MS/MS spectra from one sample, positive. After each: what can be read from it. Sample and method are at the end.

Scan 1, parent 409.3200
**top** 144.080 [C10H10N+]
**high** 409.320 [C27H41N2O+ precursor]
**mid** 105.070 [C8H9+], 145.083, 161.106 [C10H13N2+]
**low** 122.096, 106.073, 407.311
Result: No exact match. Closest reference: FA 18:1 amide of tryptamine ([M+H]+ 425.3526), shifted by -16.0313 (-CH4). Ion C27H41N2O+, neutral C27H40N2O. The link is tentative. Retention time: 882 s.

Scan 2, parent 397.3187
**top** 144.080 [C10H10N+]
**high** 397.319 [C26H41N2O+ precursor]
**mid** 161.107 [C10H13N2+], 145.084, 160.075 [C10H10NO+]
**low** 159.090, 95.085, 383.296, 395.299
Result: Ion C26H41N2O+, likely [M+H]+ of C26H40N2O; structure open. Retention time: 859 s.

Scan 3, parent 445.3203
**top** 144.080 [C10H10N+]
**mid** 445.321 [C30H41N2O+ precursor], 145.083, 161.106 [C10H13N2+]
Result: Ion C30H41N2O+, likely [M+H]+ of C30H40N2O; structure open. Retention time: 857 s.

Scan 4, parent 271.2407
**top** 271.241 [C20H31+ precursor]
**mid** 95.085 [C7H11+ loss of C13H20], 119.085 [C9H11+ loss of C11H20], 107.085 [C8H11+ loss of C12H20], 109.101 [C8H13+ loss of C12H18], 159.116 [C12H15+ loss of C8H16], 105.069 [C8H9+ loss of C12H22], 121.101 [C9H13+ loss of C11H18], 133.100 [C10H13+ loss of C10H18], 93.070 [C7H9+ loss of C13H22]
Result: The ion is C20H31+. Retention time: 891 s.

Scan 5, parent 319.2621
**top** 319.262 [C21H35O2+ precursor]
**high** 95.085 [C7H11+], 81.070 [C6H9+], 99.080 [C6H11O+]
**mid** 93.070 [C7H9+], 107.085 [C8H11+], 109.101 [C8H13+], 165.126 [C11H17O+ loss of C10H18O], 125.059 [C7H9O2+ loss of C14H26], 105.070 [C8H9+]
Result: The ion is C21H35O2+. Retention time: 857 s.

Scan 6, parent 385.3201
**top** 144.080 [C10H10N+]
**mid** 385.321 [C25H41N2O+ precursor], 161.106 [C10H13N2+], 145.083
Result: Ion C25H41N2O+, likely [M+H]+ of C25H40N2O; structure open. Retention time: 865 s.
Chance of each structure for C25H40N2O [M+H]+: tryptamine-C15:0, CCCCCCCCCCCCCCC(=O)NCCc1c[nH]c2ccccc12: 30%; none of these: 70%

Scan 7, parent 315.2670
**top** 315.267 [C22H35O+ precursor]
**high** 179.142 [C12H19O+ loss of C10H16]
**mid** 123.080 [C8H11O+ loss of C14H24], 109.064 [C7H9O+], 135.080 [C9H11O+ loss of C13H24], 149.095 [C10H13O+ loss of C12H22]
**low** 180.145, 107.085 [C8H11+], 119.085 [C9H11+ loss of C13H24O], 93.069 [C7H9+]
Result: The ion is C22H35O+. Retention time: 891 s.
Chance of each structure for C22H34O [M+H]+: CCCCCC1=CC2=C(C(C)C1)C1C=C(C)CCC1C(C)(C)O2: 11%; CC(C)=CCCC(C)=CCC1CC(CC=C(C)C)C(C)=CC1=O: 11%; none of these: 78%

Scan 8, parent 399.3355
**top** 144.080 [C10H10N+]
**high** 399.336 [C26H43N2O+ precursor]
**mid** 161.106 [C10H13N2+], 145.083
Result: Neutral formula C26H42N2O ([M+H]+); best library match N-Palmitoyltryptamine, SMILES CCCCCCCCCCCCCCCC(=O)NCCc1c[nH]c2ccccc12. The spectrum does not place double bonds or branches. Retention time: 903 s.

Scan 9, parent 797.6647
**top** 399.336 [C26H43N2O+], 144.080 [C10H10N+]
**high** 400.339, 161.106 [C10H13N2+]
**mid** 145.083
**low** 382.309 [C26H40NO+], 401.342, 184.072
Result: The ion is C52H85N4O2+. Likely class: Indoles and derivatives. Retention time: 905 s.

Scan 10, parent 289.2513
**top** 289.252 [C20H33O+ precursor]
**high** 271.241 [C20H31+ loss of H2O], 95.085 [C7H11+ loss of C13H22O], 107.085 [C8H11+ loss of C12H22O], 121.101 [C9H13+ loss of C11H20O], 109.101 [C8H13+ loss of C12H20O], 119.085 [C9H11+ loss of C11H22O], 105.069 [C8H9+ loss of C12H24O], 81.070 [C6H9+], 93.069 [C7H9+ loss of C13H24O]
Result: The ion is C20H33O+. Retention time: 891 s.

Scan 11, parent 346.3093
**top** 346.309 [C23H40NO+ precursor], 105.069 [C8H9+]
**mid** 122.096 [C8H12N+], 106.073
**low** 95.085, 103.054
Result: Ion C23H40NO+, likely [M+H]+ of C23H39NO; structure open. Retention time: 894 s.
Chance of each structure for C23H39NO [M+H]+: N-(2-phenylethyl)pentadecanamide, CCCCCCCCCCCCCCC(=O)NCCc1ccccc1: 5%; none of these: 95%

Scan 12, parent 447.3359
**top** 144.080 [C10H10N+]
**mid** 447.336 [C30H43N2O+ precursor], 145.083, 161.107 [C10H13N2+]
Result: Ion C30H43N2O+, likely [M+H]+ of C30H42N2O; structure open. Retention time: 899 s.

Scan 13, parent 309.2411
**top** 309.241 [C19H33O3+ precursor], 291.231 [C19H31O2+ loss of H2O]
**high** 143.070 [C7H11O3+ loss of C12H22], 125.059 [C7H9O2+ loss of C12H24O], 95.085 [C7H11+], 231.210, 93.070 [C7H9+], 81.070 [C6H9+], 107.085 [C8H11+], 109.101 [C8H13+]
Result: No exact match. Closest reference: FA 18:2 ([M+H-H2O]+ 263.2369), shifted by +46.0055 (+CH2O2). Ion formula C19H33O3+. The formula is firmer than the structure. Retention time: 870 s.

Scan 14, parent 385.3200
**top** 144.080 [C10H10N+]
**mid** 385.321 [C25H41N2O+ precursor], 161.107 [C10H13N2+], 145.083
Result: Ion C25H41N2O+, likely [M+H]+ of C25H40N2O; structure open. Retention time: 901 s.
Chance of each structure for C25H40N2O [M+H]+: tryptamine-C15:0, CCCCCCCCCCCCCCC(=O)NCCc1c[nH]c2ccccc12: 30%; none of these: 70%

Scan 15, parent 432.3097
**top** 432.311 [C26H42NO4+ precursor], 414.299 [C26H40NO3+ loss of H2O]
**mid** 415.303, 109.101 [C8H13+], 149.132 [C11H17+], 133.101 [C10H13+], 119.085 [C9H11+], 144.080 [C10H10N+], 121.100 [C9H13+], 396.289 [C26H38NO2+ loss of 2 H2O]
Result: The ion is C26H42NO4+. Retention time: 866 s.

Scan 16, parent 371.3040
**top** 144.080 [C10H10N+]
**high** 371.305 [C24H39N2O+ precursor]
**mid** 161.106 [C10H13N2+], 145.083
Result: tryptamine-C14:0, C24H38N2O, [M+H]+, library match (level 2). SMILES CCCCCCCCCCCCCC(=O)NCCc1c[nH]c2ccccc12 Chain isomers are possible. Retention time: 860 s.

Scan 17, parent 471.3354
**top** 144.080 [C10H10N+]
**mid** 471.336 [C32H43N2O+ precursor], 145.083, 161.107 [C10H13N2+]
Result: The ion is C32H43N2O+. Likely class: Indoles and derivatives. Retention time: 891 s.

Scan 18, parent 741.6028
**top** 371.305 [C24H39N2O+], 144.080 [C10H10N+]
**high** 372.308
**mid** 161.107 [C10H13N2+], 145.083
**low** 354.278 [C24H36NO+]
Result: The ion is C48H77N4O2+. Likely class: Indoles and derivatives. Retention time: 861 s.

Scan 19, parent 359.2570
**top** 359.258 [C23H35O3+ precursor]
**high** 123.080 [C8H11O+]
**mid** 179.143 [C12H19O+ loss of C11H16O2], 95.085 [C7H11+], 107.085 [C8H11+], 135.080 [C9H11O+], 109.101 [C8H13+], 105.070 [C8H9+], 81.070 [C6H9+], 93.070 [C7H9+]
Result: The ion is C23H35O3+. Retention time: 867 s.
Chance of each structure for C23H34O3 [M+H]+: CC(=O)OC1CCC2(C)C(CCC3C4CC=C(C(C)=O)C4(C)CCC32)C1: 15%; CC(=O)C=C1CC23CCC4C(C)(C(=O)O)CCCC4(C)C2CCC1(C)C3: 6%; CC1=CC(C)(C)C2(C)OC(=O)C(=C2C)C(C)(C)C(C)(C)C(C)=C(C)C1=O: 3%; none of these: 76%

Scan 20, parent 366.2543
**top** 366.255 [C22H37ClNO+ precursor]
**high** 139.030 [C8H8Cl+]
**mid** 103.054 [C8H7+], 141.027
**low** 140.033, 156.057 [C8H11ClN+], 71.085 [C5H11+], 85.101 [C6H13+], 104.059
Result: The ion is C22H37ClNO+. Likely class: Benzene and substituted derivatives. Retention time: 889 s.

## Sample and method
Organism or sample type: Callyspongia (sponge)
Study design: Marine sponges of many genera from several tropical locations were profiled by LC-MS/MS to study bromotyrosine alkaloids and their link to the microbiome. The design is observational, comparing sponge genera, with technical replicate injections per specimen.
Setting: Solomon Islands
Material: frozen sponge tissue
Extract: dichloromethane-methanol (1:1)
Method: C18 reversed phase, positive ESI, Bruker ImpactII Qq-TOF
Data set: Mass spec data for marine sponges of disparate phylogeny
Tags: Marine sponge, Natural products
Repository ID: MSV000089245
